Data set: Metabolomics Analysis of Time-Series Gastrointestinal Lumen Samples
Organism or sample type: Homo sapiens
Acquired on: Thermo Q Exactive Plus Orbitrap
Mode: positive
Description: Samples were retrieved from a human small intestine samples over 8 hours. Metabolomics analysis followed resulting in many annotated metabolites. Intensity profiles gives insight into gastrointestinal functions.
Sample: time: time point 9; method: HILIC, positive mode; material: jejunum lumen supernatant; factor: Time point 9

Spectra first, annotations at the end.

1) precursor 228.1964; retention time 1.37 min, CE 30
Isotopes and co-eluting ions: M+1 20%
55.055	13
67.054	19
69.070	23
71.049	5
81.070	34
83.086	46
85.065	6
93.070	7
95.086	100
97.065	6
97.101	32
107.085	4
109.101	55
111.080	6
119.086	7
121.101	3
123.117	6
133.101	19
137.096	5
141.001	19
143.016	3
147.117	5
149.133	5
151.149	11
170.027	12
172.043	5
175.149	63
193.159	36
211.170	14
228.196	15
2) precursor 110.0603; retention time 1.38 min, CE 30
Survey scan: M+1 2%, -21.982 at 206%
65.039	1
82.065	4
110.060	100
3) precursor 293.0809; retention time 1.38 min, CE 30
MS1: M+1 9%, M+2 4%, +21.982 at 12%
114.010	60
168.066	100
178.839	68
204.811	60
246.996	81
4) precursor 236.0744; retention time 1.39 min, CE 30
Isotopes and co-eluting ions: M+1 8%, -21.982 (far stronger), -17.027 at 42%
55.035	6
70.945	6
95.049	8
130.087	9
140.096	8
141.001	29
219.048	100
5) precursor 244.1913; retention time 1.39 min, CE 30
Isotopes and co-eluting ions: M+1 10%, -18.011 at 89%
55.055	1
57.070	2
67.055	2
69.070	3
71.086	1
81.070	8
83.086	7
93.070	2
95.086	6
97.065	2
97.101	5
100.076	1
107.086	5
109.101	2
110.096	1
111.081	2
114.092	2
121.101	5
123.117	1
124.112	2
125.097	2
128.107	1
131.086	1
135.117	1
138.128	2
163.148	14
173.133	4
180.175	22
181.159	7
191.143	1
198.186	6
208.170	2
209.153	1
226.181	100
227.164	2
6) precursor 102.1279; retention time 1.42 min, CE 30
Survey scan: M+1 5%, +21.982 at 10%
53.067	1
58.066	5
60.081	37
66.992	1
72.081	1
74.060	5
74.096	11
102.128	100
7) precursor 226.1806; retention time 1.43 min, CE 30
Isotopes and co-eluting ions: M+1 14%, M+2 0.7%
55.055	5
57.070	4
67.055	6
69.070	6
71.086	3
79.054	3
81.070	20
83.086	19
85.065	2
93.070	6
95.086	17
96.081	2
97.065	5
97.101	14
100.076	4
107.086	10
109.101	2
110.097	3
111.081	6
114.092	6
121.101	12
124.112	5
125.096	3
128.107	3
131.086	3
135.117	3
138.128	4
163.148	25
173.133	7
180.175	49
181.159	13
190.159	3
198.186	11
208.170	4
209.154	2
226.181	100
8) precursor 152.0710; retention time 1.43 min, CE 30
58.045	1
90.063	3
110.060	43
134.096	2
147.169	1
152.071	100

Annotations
1 (228.1964): Composition C13H26NO2+; not identified further. Likely class: Fatty Acyls.
Peak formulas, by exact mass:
  228.196 precursor
  211.170 C13H23O2+
  193.159 C13H21O+
  175.149 C13H19+
  151.149 C11H19+
  149.133 C11H17+
  147.117 C11H15+
  133.101 C10H13+
  123.117 C9H15+
  119.086 C9H11+
  111.080 C7H11O+
  109.101 C8H13+
  97.101 C7H13+
  97.065 C6H9O+
  95.086 C7H11+
  93.070 C7H9+
  85.065 C5H9O+
  83.086 C6H11+
  81.070 C6H9+
  71.049 C4H7O+
  69.070 C5H9+
  67.054 C5H7+
  55.055 C4H7+
2 (110.0603): Composition C6H8NO+; not identified further. May be an in-source fragment.
Peak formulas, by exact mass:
  110.060 precursor
  82.065 C5H8N+
  65.039 C5H5+
3 (293.0809): Unknown.
4 (236.0744): Diphenylsulfone, O=S(=O)(c1ccccc1)c1ccccc1; C12H10O2S, [M+NH4]+. No standard was run. Likely class: Benzene and substituted derivatives.
Candidates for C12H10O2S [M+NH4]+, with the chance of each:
  Diphenylsulfone, O=S(=O)(c1ccccc1)c1ccccc1: 94%
  not listed: 6%
Peak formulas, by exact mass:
  219.048 C12H11O2S+
  141.001 C6H5O2S+ (piece *S(=O)(=O)c1ccccc1)
  95.049 C6H7O+
5 (244.1913): Likely formula C13H25NO3 ([M+H]+, ion C13H26NO3+). Likely class: Fatty Acyls.
Candidates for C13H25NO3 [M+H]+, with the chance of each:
  13-amino-13-oxotridecanoic acid, NC(=O)CCCCCCCCCCCC(=O)O (in silico): 21%
  not listed: 79%
Peak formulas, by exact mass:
  226.181 C13H24NO2+
  198.186 C12H24NO+
  181.159 C12H21O+
  180.175 C12H22N+
  163.148 C12H19+
  121.101 C9H13+
  107.086 C8H11+
  97.101 C7H13+
  95.086 C7H11+
  83.086 C6H11+
  81.070 C6H9+
6 (102.1279): Composition C6H16N+; not identified further. Likely class: Organonitrogen compounds.
Peak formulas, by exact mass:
  102.128 precursor
  74.096 C4H12N+
  60.081 C3H10N+
  58.066 C3H8N+
7 (226.1806): Composition C13H24NO2+; not identified further.
Peak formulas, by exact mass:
  226.181 precursor
  209.154 C13H21O2+
  208.170 C13H22NO+
  198.186 C12H24NO+
  190.159 C13H20N+
  181.159 C12H21O+
  180.175 C12H22N+
  173.133 C13H17+
  163.148 C12H19+
  138.128 C9H16N+
  135.117 C10H15+
  131.086 C10H11+
  128.107 C7H14NO+
  125.096 C8H13O+
  124.112 C8H14N+
  121.101 C9H13+
  114.092 C6H12NO+
  111.081 C7H11O+
  110.097 C7H12N+
  109.101 C8H13+
  107.086 C8H11+
  100.076 C5H10NO+
  97.101 C7H13+
  97.065 C6H9O+
  96.081 C6H10N+
  95.086 C7H11+
  93.070 C7H9+
  85.065 C5H9O+
  83.086 C6H11+
  81.070 C6H9+
  79.054 C6H7+
  71.086 C5H11+
  69.070 C5H9+
  67.055 C5H7+
  57.070 C4H9+
  55.055 C4H7+
8 (152.0710): Composition C8H10NO2+; not identified further. May be an in-source fragment.
Peak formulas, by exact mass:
  152.071 precursor
  110.060 C6H8NO+
